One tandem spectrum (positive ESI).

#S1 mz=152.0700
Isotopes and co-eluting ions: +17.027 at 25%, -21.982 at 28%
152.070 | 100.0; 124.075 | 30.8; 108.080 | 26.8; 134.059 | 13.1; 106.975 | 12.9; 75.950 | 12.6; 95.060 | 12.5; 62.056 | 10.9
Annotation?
The ion is C8H10NO2+. (p = 0.98). Elutes at 5.7 min. Energy setting: 35.
Possible structures for C8H9NO2 [M+H]+ (probability): 3-amino-4-methylbenzoic acid, Cc1ccc(C(=O)O)cc1N, p=0.12; (2,4-dimethyl-3-pyridinyl) formate, Cc1ccnc(C)c1OC=O, p=0.05; 4,5-bis(ethenyl)-3,6-dihydro-1,3-oxazin-2-one, C=CC1=C(C=C)NC(=O)OC1, p=0.05; other, p=0.78

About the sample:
Source: Homo sapiens
Instrument: Obitrap ID-X Tribrid
Time: 872 days post-mortem
Clinical group: deceased body donor
Method: HILIC, positive ESI, metabolomics
Decomposition stage: Skeletonised
Material: tibial bone
Data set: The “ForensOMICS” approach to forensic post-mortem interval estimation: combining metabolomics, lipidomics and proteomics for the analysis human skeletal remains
